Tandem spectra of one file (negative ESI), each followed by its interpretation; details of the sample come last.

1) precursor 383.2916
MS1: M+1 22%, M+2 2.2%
101.0719; 4.7 C4H9N2O-
109.0406; 5.3 C5H5N2O-
127.0512; 94.8 C5H7N2O2-
128.0352; 13.0 C5H6NO3-
145.0617; 92.0 C5H9N2O3-
254.2490; 27.1 C16H32NO-
321.2911; 100.0 C20H37N2O- (loss of CH2O3)
339.3016; 10.0 C20H39N2O2- (loss of CO2)
365.2809; 10.4 C21H37N2O3- (loss of H2O)
383.2916; 69.6 C21H39N2O4- (precursor)
Result: Composition C21H39N2O4-; not identified further. Class: Carboxylic acids and derivatives. Retention time: 193 s. Collision energy 30.

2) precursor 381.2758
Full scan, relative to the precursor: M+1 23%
101.0719; 5.4 C4H9N2O-
109.0406; 8.3 C5H5N2O-
127.0512; 100.0 C5H7N2O2-
128.0352; 12.0 C5H6NO3-
145.0617; 97.1 C5H9N2O3-
199.1335; 4.4 C11H19O3-
252.2332; 15.4 C16H30NO-
319.2754; 93.3 C20H35N2O- (loss of CH2O3)
337.2862; 6.8 C20H37N2O2- (loss of CO2)
363.2658; 8.4 C21H35N2O3- (loss of H2O)
381.2757; 59.7 C21H37N2O4- (precursor)
Result: Composition C21H37N2O4-; not identified further. Class: Carboxylic acids and derivatives. Retention time: 132 s. Collision energy 30.

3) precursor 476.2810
279.2333; 100.0 C18H31O2-
Result: C23H43NO7P-; most likely C23H44NO7P as [M-H]-. No structure assigned. Class: Glycerophospholipids. Retention time: 144 s. Collision energy 30.

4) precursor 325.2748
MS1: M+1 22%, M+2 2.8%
149.1597; 2.2
214.0062; 1.9
267.2901; 2.2
295.2638; 6.8 C19H35O2- (loss of CH2O)
307.2645; 16.5 C20H35O2- (loss of H2O)
314.8606; 2.2
325.2748; 100.0 C20H37O3- (precursor)
Result: Composition C20H37O3-; not identified further. Retention time: 210 s. Collision energy 30.
Possible structures for C20H38O3 [M-H]- (probability): 0.08 18-(oxiran-2-yl)octadecanoic acid, O=C(O)CCCCCCCCCCCCCCCCCC1CO1; 0.92 something else

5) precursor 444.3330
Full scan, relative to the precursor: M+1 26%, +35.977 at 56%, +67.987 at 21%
166.0300; 4.2
224.2678; 4.7
255.2329; 100.0 C16H31O2-
295.6972; 4.6
323.2746; 4.5
358.2971; 4.8 C20H40NO4- (loss of C4H6O2)
Result: Composition C24H46NO6-; not identified further. Retention time: 191 s. Collision energy 30.

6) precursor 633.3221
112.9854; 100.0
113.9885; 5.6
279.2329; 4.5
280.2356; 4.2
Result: No confident match or formula. Retention time: 134 s. Collision energy 30.

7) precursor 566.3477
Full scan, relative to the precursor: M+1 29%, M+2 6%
281.2489; 100.0 C18H33O2-
506.3258; 9.2 C25H49NO7P- (loss of C2H4O2)
Result: C27H53NO9P-; most likely C26H52NO7P as [M+HCOO]-. No structure assigned. Class: Glycerophospholipids. Retention time: 202 s. Collision energy 30.

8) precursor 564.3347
279.2333; 100.0 C18H31O2-
504.3104; 8.3 C25H47NO7P- (loss of C2H4O2)
Result: C27H51NO9P-; most likely C26H50NO7P as [M+HCOO]-. No structure assigned. Retention time: 140 s. Collision energy 30.

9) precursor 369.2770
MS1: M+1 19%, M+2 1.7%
78.9586; 4.8
96.9691; 4.2
101.0715; 7.0 C4H9N2O-
109.0403; 5.2 C5H5N2O-
127.0511; 100.0 C5H7N2O2-
128.0352; 12.1 C5H6NO3-
145.0616; 92.0 C5H9N2O3-
240.2329; 30.1 C15H30NO-
307.2549; 4.0
307.2753; 95.1 C19H35N2O- (loss of CH2O3)
325.2860; 7.7 C19H37N2O2- (loss of CO2)
351.2659; 7.1 C20H35N2O3- (loss of H2O)
369.2757; 62.1 C20H37N2O4- (precursor)
Result: C20H37N2O4-; most likely C20H38N2O4 as [M-H]-. No structure assigned. Class: Carboxylic acids and derivatives. Retention time: 146 s. Collision energy 30.
Possible structures for C20H38N2O4 [M-H]- (probability): 0.17 5-amino-5-oxo-2-(pentadecanoylamino)pentanoic acid, CCCCCCCCCCCCCCC(=O)NC(CCC(N)=O)C(=O)O (in silico); 0.83 something else

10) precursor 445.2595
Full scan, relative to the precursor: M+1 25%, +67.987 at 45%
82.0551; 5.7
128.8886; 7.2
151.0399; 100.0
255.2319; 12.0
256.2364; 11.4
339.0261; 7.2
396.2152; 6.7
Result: Unknown. Retention time: 193 s. Collision energy 30.

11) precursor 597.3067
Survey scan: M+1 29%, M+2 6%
152.9957; 91.5 C3H6O5P-
171.0065; 3.4
223.0012; 11.9 C6H8O7P-
241.0118; 42.1 C6H10O8P-
281.2485; 86.8 C18H33O2-
315.0486; 43.5 C9H16O10P-
417.2413; 5.1 C21H38O6P-
485.2824; 19.5
597.3039; 100.0 C27H50O12P- (precursor)
Result: LPI 18:1, C27H51O12P, [M-H]-; lysophosphatidylinositol by its class-specific fragments. Double-bond position and branching are not determined. Retention time: 152 s. Collision energy 30.

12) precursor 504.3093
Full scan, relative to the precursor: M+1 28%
279.2328; 100.0 C18H31O2-
Result: C25H47NO7P-; most likely C25H48NO7P as [M-H]-. No structure assigned. Class: Glycerophospholipids. Retention time: 135 s. Collision energy 30.
Possible structures for C25H48NO7P [M-H]- (probability): 0.13 CCCCCC=CCC=CCCCCCCCC(=O)OCC(O)COP(=O)(O)OCCN(C)C (in silico); 0.13 CCCCCC=CCC=CCCCCCCCC(=O)OC(CO)COP(=O)(O)OCCN(C)C; 0.74 something else

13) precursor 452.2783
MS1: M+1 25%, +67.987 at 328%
78.9589; 11.8 O3P-
152.9957; 28.5 C3H6O5P-
171.0063; 22.9 C3H8O6P-
253.2172; 1.6 C16H29O2-
254.2208; 1.1
255.2243; 1.6
378.2414; 12.3 C18H37NO5P- (loss of C3H6O2)
452.2782; 100.0 C21H43NO7P- (precursor)
Result: Composition C21H43NO7P-; not identified further. Class: Glycerophospholipids. Retention time: 132 s. Collision energy 30.

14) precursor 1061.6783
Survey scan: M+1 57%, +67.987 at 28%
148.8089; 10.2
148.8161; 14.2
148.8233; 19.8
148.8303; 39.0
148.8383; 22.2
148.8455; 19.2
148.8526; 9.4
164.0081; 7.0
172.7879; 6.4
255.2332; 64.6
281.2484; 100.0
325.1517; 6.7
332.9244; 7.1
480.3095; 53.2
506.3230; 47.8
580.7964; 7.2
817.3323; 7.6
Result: Unassigned. Retention time: 198 s. Collision energy 30.

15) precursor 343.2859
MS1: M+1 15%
87.1096; 3.3
122.9494; 2.8
125.9008; 3.3
141.1759; 3.5
279.2332; 3.8 C18H31O2- (loss of C2H8O2)
297.2437; 34.1 C18H33O3- (loss of C2H6O)
307.9117; 3.6
325.2744; 13.0 C20H37O3- (loss of H2O)
343.2853; 100.0 C20H39O4- (precursor)
Result: Composition C20H39O4-; not identified further. Retention time: 163 s. Collision energy 30.
Possible structures for C20H40O4 [M-H]- (probability): 0.14 ethyl 10,18-dihydroxyoctadecanoate, CCOC(=O)CCCCCCCCC(O)CCCCCCCCO; 0.07 ethyl 9,18-dihydroxyoctadecanoate, CCOC(=O)CCCCCCCC(O)CCCCCCCCCO; 0.03 10,20-Dihydroxyeicosanoic acid, O=C(O)CCCCCCCCC(O)CCCCCCCCCCO; 0.76 something else

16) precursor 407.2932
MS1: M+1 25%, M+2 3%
101.0720; 5.2 C4H9N2O-
109.0407; 8.4 C5H5N2O-
125.0721; 3.7
127.0513; 98.3 C5H7N2O2-
128.0351; 13.0 C5H6NO3-
145.0618; 100.0 C5H9N2O3-
278.2491; 8.0 C18H32NO-
345.2914; 82.9 C22H37N2O- (loss of CH2O3)
363.3020; 7.1 C22H39N2O2- (loss of CO2)
389.2813; 9.5 C23H37N2O3- (loss of H2O)
407.2918; 72.5 C23H39N2O4- (precursor)
Result: C23H39N2O4-; most likely C23H40N2O4 as [M-H]-. No structure assigned. Retention time: 151 s. Collision energy 30.

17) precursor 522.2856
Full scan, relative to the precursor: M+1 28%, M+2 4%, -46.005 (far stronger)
152.9957; 100.0 C3H6O5P-
171.0063; 5.6 C3H8O6P-
435.2516; 19.7 C21H40O7P- (loss of C3H5NO2)
Result: Composition C24H45NO9P-; not identified further. Class: Glycerophospholipids. Retention time: 149 s. Collision energy 30.

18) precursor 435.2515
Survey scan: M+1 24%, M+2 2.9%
78.9588; 7.2 O3P-
152.9957; 100.0 C3H6O5P-
171.0063; 4.8 C3H8O6P-
Result: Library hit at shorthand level: LPA 18:1 | C21H41O7P | [M-H]-. The chain is known only by its carbons and double bonds. Retention time: 189 s. Collision energy 30.

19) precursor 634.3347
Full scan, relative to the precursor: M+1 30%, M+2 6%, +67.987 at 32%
112.9854; 100.0 C2H2NaO4-
281.2487; 6.2 C18H33O2-
Result: Composition C28H54NNaO11P-; not identified further. This ion alone may not settle the call. Retention time: 206 s. Collision energy 30.

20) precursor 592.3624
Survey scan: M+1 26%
307.2641; 100.0 C20H35O2-
532.3419; 7.4 C27H51NO7P- (loss of C2H4O2)
Result: LPC 20:2, C28H54NO7P, [M+HCOO]-; lysophosphatidylcholine by its class-specific fragments. Retention time: 219 s. Collision energy 30.

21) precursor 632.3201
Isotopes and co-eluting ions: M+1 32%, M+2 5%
112.9854; 100.0 C2H2NaO4-
279.2328; 8.7 C18H31O2-
Result: Composition C28H52NNaO11P-; not identified further. This ion alone may not settle the call. Retention time: 141 s. Collision energy 30.

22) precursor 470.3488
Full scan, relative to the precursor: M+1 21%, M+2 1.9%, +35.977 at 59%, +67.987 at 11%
281.2486; 100.0 C18H33O2-
Result: Composition C26H48NO6-; not identified further. Retention time: 210 s. Collision energy 30.

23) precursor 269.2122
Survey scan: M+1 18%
81.0932; 2.9
85.0422; 2.8
105.8648; 3.0
126.9045; 7.2
143.1320; 3.1
170.1097; 3.4
172.9193; 3.0
223.2066; 86.8 C15H27O- (loss of CH2O2)
225.2227; 4.1 C15H29O- (loss of CO2)
251.2006; 3.8 C16H27O2- (loss of H2O)
267.1971; 3.6
269.2123; 100.0 C16H29O3- (precursor)
Result: Composition C16H29O3-; not identified further. Retention time: 231 s. Collision energy 30.

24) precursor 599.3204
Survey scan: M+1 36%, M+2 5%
92.8630; 5.5
117.1091; 5.3
152.9958; 62.4 C3H6O5P-
155.1642; 7.0
174.9556; 10.3
190.9290; 7.3
241.0116; 38.2 C6H10O8P-
276.7039; 5.9
283.2643; 84.5 C18H35O2-
315.0488; 39.8 C9H16O10P-
386.8333; 6.7
419.2575; 9.9 C21H40O6P-
517.3764; 6.7
547.0610; 6.9
599.3202; 100.0 C27H52O12P- (precursor)
Result: Fragments are those of a lysophosphatidylinositol. Mass fits LPI 18:0, C27H53O12P, as [M-H]-. Branching and the place of the chain on the backbone are not determined. Retention time: 231 s. Collision energy 30.

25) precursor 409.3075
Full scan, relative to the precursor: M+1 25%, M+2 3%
101.0719; 5.0 C4H9N2O-
109.0407; 6.5 C5H5N2O-
127.0512; 100.0 C5H7N2O2-
128.0352; 12.8 C5H6NO3-
145.0617; 99.7 C5H9N2O3-
280.2646; 15.4 C18H34NO-
347.3068; 98.8 C22H39N2O- (loss of CH2O3)
365.3174; 9.4 C22H41N2O2- (loss of CO2)
391.2968; 10.5 C23H39N2O3- (loss of H2O)
409.3072; 84.1 C23H41N2O4- (precursor)
Result: Composition C23H41N2O4-; not identified further. Retention time: 218 s. Collision energy 30.

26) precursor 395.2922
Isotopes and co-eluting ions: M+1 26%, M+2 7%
99.9253; 13.4
116.9286; 14.7
127.0511; 88.8 C5H7N2O2-
128.0353; 9.1 C5H6NO3-
145.0617; 100.0 C5H9N2O3-
146.9383; 28.3
154.0462; 9.6
187.1458; 8.4 C9H19N2O2-
193.9398; 8.6
211.0412; 8.7
218.8756; 8.4
266.2486; 20.1 C17H32NO-
293.6901; 8.3
306.3683; 8.6
333.2911; 83.6 C21H37N2O- (loss of CH2O3)
395.2921; 70.0 C22H39N2O4- (precursor)
Result: C22H39N2O4-; most likely C22H40N2O4 as [M-H]-. No structure assigned. Class: Carboxylic acids and derivatives. Retention time: 166 s. Collision energy 30.

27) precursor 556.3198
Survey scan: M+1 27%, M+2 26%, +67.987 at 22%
281.2487; 100.0 C18H33O2-
506.3248; 10.2
Result: [M+Cl]- of LPC 18:1, C26H52NO7P. Retention time: 201 s. Collision energy 30.

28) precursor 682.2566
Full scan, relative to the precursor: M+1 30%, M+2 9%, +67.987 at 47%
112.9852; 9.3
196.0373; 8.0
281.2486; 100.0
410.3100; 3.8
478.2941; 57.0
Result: No confident match or formula. Retention time: 217 s. Collision energy 30.

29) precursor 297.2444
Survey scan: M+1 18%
113.0970; 0.9 C7H13O-
169.1230; 1.0 C10H17O2-
171.1023; 0.6 C9H15O3-
179.1437; 1.2 C12H19O-
183.1389; 13.6 C11H19O2-
185.1177; 0.6 C10H17O3-
197.1546; 7.8 C12H21O2-
279.2330; 6.2 C18H31O2- (loss of H2O)
295.2278; 2.4
297.2434; 100.0 C18H33O3- (precursor)
Result: Composition C18H33O3-; not identified further. Class: Fatty Acyls. Retention time: 149 s. Collision energy 30.

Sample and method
Sample origin: Helicoverpa armigera
Acquired on: Thermo Fusion Tribrid Orbitrap
Study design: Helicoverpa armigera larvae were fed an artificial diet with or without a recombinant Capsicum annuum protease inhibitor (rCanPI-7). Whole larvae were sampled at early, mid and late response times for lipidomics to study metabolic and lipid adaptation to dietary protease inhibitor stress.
Material: whole larvae
Time: early response (0.5-6 h)
Treatment: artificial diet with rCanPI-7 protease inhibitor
Medium: artificial diet
Method: negative mode
Data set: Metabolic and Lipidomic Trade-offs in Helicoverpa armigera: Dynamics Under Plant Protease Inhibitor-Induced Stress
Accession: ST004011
